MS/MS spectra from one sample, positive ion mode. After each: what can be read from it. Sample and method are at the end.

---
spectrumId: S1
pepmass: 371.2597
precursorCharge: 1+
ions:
- {mz: 121.100, intensity: 7, ann: "C9H13+"}
- {mz: 131.087, intensity: 10, ann: "C10H11+"}
- {mz: 159.116, intensity: 7, ann: "C12H15+"}
- {mz: 171.120, intensity: 8}
- {mz: 185.130, intensity: 7}
- {mz: 199.154, intensity: 9}
- {mz: 211.153, intensity: 9}
- {mz: 215.143, intensity: 10, ann: "C15H19O+"}
- {mz: 253.194, intensity: 11, ann: "C19H25+"}
- {mz: 271.211, intensity: 11}
- {mz: 335.237, intensity: 9, ann: "C24H31O+ (2 H2O lost)"}
- {mz: 353.181, intensity: 10}
- {mz: 353.250, intensity: 60, ann: "C24H33O2+ (H2O lost)"}
- {mz: 354.250, intensity: 10}
- {mz: 355.266, intensity: 8}
- {mz: 369.212, intensity: 10}
- {mz: 369.238, intensity: 14}
- {mz: 371.259, intensity: 100, ann: "C24H35O3+ precursor"}
Interpretation: Ion formula C24H35O3+; adduct and structure open. Possibly formed in the source. Retention 4.3 min.

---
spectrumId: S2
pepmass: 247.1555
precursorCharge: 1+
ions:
- {mz: 93.069, intensity: 5, ann: "C7H9+"}
- {mz: 119.083, intensity: 4}
- {mz: 123.115, intensity: 7, ann: "C9H15+"}
- {mz: 133.100, intensity: 4}
- {mz: 147.091, intensity: 3}
- {mz: 147.116, intensity: 9, ann: "C11H15+"}
- {mz: 148.119, intensity: 3}
- {mz: 157.102, intensity: 3}
- {mz: 158.105, intensity: 6}
- {mz: 165.129, intensity: 21, ann: "C11H17O+ (CH6O4 lost)"}
- {mz: 175.113, intensity: 12, ann: "C12H15O+ (H8O4 lost)"}
- {mz: 193.123, intensity: 16, ann: "C12H17O2+ (3 H2O lost)"}
- {mz: 211.134, intensity: 38, ann: "C12H19O3+ (2 H2O lost)"}
- {mz: 224.094, intensity: 4}
- {mz: 228.125, intensity: 3}
- {mz: 229.145, intensity: 100, ann: "C12H21O4+ (H2O lost)"}
- {mz: 230.151, intensity: 13}
- {mz: 247.154, intensity: 5, ann: "C12H23O5+ precursor"}
Interpretation: Likely formula C12H22O5 ([M+H]+, ion C12H23O5+). Retention 3.4 min.
Possible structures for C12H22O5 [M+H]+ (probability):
  3-hydroxydodecanedioic acid, O=C(O)CCCCCCCCC(O)CC(=O)O: 30%
  6-hydroxydodecanedioic acid, O=C(O)CCCCCC(O)CCCCC(=O)O: 5%
  5-hydroxydodecanedioic acid, O=C(O)CCCCCCC(O)CCCC(=O)O: 5%
  4-hydroxydodecanedioic acid, O=C(O)CCCCCCCC(O)CCC(=O)O (in silico): 5%
  something else: 55%

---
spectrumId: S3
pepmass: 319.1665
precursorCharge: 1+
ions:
- {mz: 134.062, intensity: 27, ann: "C8H8NO+"}
- {mz: 148.077, intensity: 100, ann: "C9H10NO+"}
- {mz: 149.080, intensity: 8}
- {mz: 166.087, intensity: 99, ann: "C9H12NO2+"}
- {mz: 167.089, intensity: 8}
- {mz: 176.072, intensity: 23, ann: "C10H10NO2+"}
- {mz: 188.068, intensity: 8}
- {mz: 194.083, intensity: 85, ann: "C10H12NO3+"}
- {mz: 195.089, intensity: 9}
- {mz: 231.151, intensity: 13, ann: "C14H19N2O+ (C3H4O3 lost)"}
- {mz: 256.099, intensity: 18, ann: "C15H14NO3+ (C2H9NO lost)"}
- {mz: 259.144, intensity: 15, ann: "C15H19N2O2+ (C2H4O2 lost)"}
- {mz: 273.160, intensity: 25, ann: "C16H21N2O2+ (CH2O2 lost)"}
- {mz: 291.171, intensity: 23, ann: "C16H23N2O3+ (CO lost)"}
- {mz: 301.157, intensity: 39, ann: "C17H21N2O3+ (H2O lost)"}
- {mz: 302.106, intensity: 13}
- {mz: 302.163, intensity: 20}
- {mz: 319.166, intensity: 59, ann: "C17H23N2O4+ precursor"}
Interpretation: Ion formula C17H23N2O4+; adduct and structure open. Retention 3.6 min.

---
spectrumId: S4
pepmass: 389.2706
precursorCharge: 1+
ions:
- {mz: 95.084, intensity: 7, ann: "C7H11+"}
- {mz: 131.086, intensity: 9, ann: "C10H11+"}
- {mz: 159.118, intensity: 9, ann: "C12H15+"}
- {mz: 173.134, intensity: 10, ann: "C13H17+"}
- {mz: 199.148, intensity: 8, ann: "C15H19+"}
- {mz: 211.151, intensity: 14}
- {mz: 235.172, intensity: 7, ann: "C15H23O2+"}
- {mz: 249.183, intensity: 7, ann: "C16H25O2+"}
- {mz: 271.209, intensity: 10}
- {mz: 335.236, intensity: 11, ann: "C24H31O+ (3 H2O lost)"}
- {mz: 353.248, intensity: 73, ann: "C24H33O2+ (2 H2O lost)"}
- {mz: 354.252, intensity: 17}
- {mz: 369.240, intensity: 8}
- {mz: 371.260, intensity: 100, ann: "C24H35O3+ (H2O lost)"}
- {mz: 372.263, intensity: 20}
- {mz: 373.268, intensity: 7}
- {mz: 387.255, intensity: 14}
- {mz: 389.270, intensity: 99, ann: "C24H37O4+ precursor"}
Interpretation: Ion formula C24H37O4+; adduct and structure open. Retention 4.3 min.

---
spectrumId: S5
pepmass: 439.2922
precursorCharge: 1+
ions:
- {mz: 86.095, intensity: 40, ann: "C5H12N+"}
- {mz: 110.071, intensity: 13, ann: "C5H8N3+"}
- {mz: 116.071, intensity: 50, ann: "C5H10NO2+"}
- {mz: 120.079, intensity: 15, ann: "C8H10N+"}
- {mz: 129.102, intensity: 13, ann: "C6H13N2O+"}
- {mz: 136.078, intensity: 10}
- {mz: 183.151, intensity: 30}
- {mz: 187.147, intensity: 11, ann: "C14H19+"}
- {mz: 200.128, intensity: 59, ann: "C10H18NO3+"}
- {mz: 201.132, intensity: 11}
- {mz: 211.147, intensity: 70, ann: "C16H19+"}
- {mz: 215.141, intensity: 62, ann: "C10H19N2O3+"}
- {mz: 228.124, intensity: 71, ann: "C11H18NO4+"}
- {mz: 229.156, intensity: 19, ann: "C11H21N2O3+"}
- {mz: 324.228, intensity: 29, ann: "C17H30N3O3+"}
- {mz: 326.212, intensity: 26, ann: "C21H28NO2+"}
- {mz: 327.195, intensity: 71}
- {mz: 439.295, intensity: 100, ann: "C22H39N4O5+ precursor"}
Interpretation: Likely formula C22H38N4O5 ([M+H]+, ion C22H39N4O5+). Class: Polypeptides. Retention 3.4 min.

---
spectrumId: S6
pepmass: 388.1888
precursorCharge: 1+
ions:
- {mz: 86.095, intensity: 36, ann: "C5H12N+"}
- {mz: 98.060, intensity: 37, ann: "C5H8NO+"}
- {mz: 116.072, intensity: 100, ann: "C5H10NO2+"}
- {mz: 120.081, intensity: 18, ann: "C8H10N+"}
- {mz: 126.054, intensity: 50, ann: "C6H8NO2+"}
- {mz: 129.104, intensity: 12, ann: "C6H13N2O+"}
- {mz: 132.082, intensity: 10, ann: "C9H10N+"}
- {mz: 136.074, intensity: 9}
- {mz: 159.090, intensity: 16, ann: "C10H11N2+"}
- {mz: 180.105, intensity: 25}
- {mz: 181.103, intensity: 9}
- {mz: 204.136, intensity: 8}
- {mz: 245.127, intensity: 49, ann: "C14H17N2O2+"}
- {mz: 263.113, intensity: 12}
- {mz: 273.125, intensity: 35, ann: "C15H17N2O3+"}
- {mz: 304.173, intensity: 15}
- {mz: 386.210, intensity: 9}
- {mz: 388.189, intensity: 38, ann: "C20H26N3O5+ precursor"}
Interpretation: Likely formula C20H25N3O5 ([M+H]+, ion C20H26N3O5+). Class: Carboxylic acids and derivatives. Retention 3.3 min.
Possible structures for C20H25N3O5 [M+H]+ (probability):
  O=CN1CCCC1C(=O)NC(Cc1ccccc1)C(=O)N1CCCC1C(=O)O (in silico): 20%
  something else: 80%

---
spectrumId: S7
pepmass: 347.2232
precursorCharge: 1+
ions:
- {mz: 119.088, intensity: 12}
- {mz: 133.102, intensity: 7, ann: "C10H13+"}
- {mz: 145.101, intensity: 8, ann: "C11H13+"}
- {mz: 147.117, intensity: 20, ann: "C11H15+"}
- {mz: 159.118, intensity: 25, ann: "C12H15+"}
- {mz: 160.119, intensity: 9}
- {mz: 161.136, intensity: 8}
- {mz: 233.118, intensity: 13, ann: "C14H17O3+"}
- {mz: 253.196, intensity: 47, ann: "C19H25+ (C2H6O4 lost)"}
- {mz: 254.203, intensity: 35}
- {mz: 265.197, intensity: 16, ann: "C20H25+ (CH6O4 lost)"}
- {mz: 271.206, intensity: 28, ann: "C19H27O+ (C2H4O3 lost)"}
- {mz: 283.207, intensity: 12, ann: "C20H27O+ (CH2O2 + H2O lost)"}
- {mz: 311.205, intensity: 17}
- {mz: 329.213, intensity: 100, ann: "C21H29O3+ (H2O lost)"}
- {mz: 330.213, intensity: 22}
- {mz: 345.195, intensity: 13}
- {mz: 347.223, intensity: 55, ann: "C21H31O4+ precursor"}
Interpretation: Ion formula C21H31O4+; adduct and structure open. Class: Steroids and steroid derivatives. Retention 3.7 min.

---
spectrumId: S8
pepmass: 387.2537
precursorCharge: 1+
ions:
- {mz: 99.044, intensity: 22, ann: "C5H7O2+"}
- {mz: 133.100, intensity: 35, ann: "C10H13+"}
- {mz: 157.104, intensity: 22}
- {mz: 171.092, intensity: 23}
- {mz: 177.129, intensity: 29, ann: "C12H17O+"}
- {mz: 195.140, intensity: 23, ann: "C12H19O2+"}
- {mz: 197.136, intensity: 35}
- {mz: 211.149, intensity: 33, ann: "C16H19+"}
- {mz: 227.144, intensity: 24, ann: "C16H19O+"}
- {mz: 271.208, intensity: 26, ann: "C19H27O+"}
- {mz: 287.202, intensity: 22, ann: "C19H27O2+"}
- {mz: 351.235, intensity: 50, ann: "C24H31O2+ (2 H2O lost)"}
- {mz: 352.240, intensity: 22}
- {mz: 355.262, intensity: 38}
- {mz: 369.243, intensity: 90, ann: "C24H33O3+ (H2O lost)"}
- {mz: 370.248, intensity: 40}
- {mz: 371.255, intensity: 89}
- {mz: 387.255, intensity: 100, ann: "C24H35O4+ precursor"}
Interpretation: Precursor ion composition C24H35O4+; no structure assigned. Retention 4.5 min.

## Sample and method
Organism: Mus musculus
Instrument: maXis
Preparation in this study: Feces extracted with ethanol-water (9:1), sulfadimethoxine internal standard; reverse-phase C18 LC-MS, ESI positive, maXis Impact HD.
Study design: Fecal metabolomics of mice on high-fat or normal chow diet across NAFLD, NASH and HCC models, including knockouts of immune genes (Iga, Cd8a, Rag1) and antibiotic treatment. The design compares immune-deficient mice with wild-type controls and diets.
Sample metadata: antibiotics: none; material: feces; genotype: Iga knockout; extract: ethanol-water (9:1); treatment: high-fat diet; health: obese no IgA; time: 11 months; strain: C57Bl/6; method: reverse phase C18, ESI positive, maXis Impact HD
Dataset: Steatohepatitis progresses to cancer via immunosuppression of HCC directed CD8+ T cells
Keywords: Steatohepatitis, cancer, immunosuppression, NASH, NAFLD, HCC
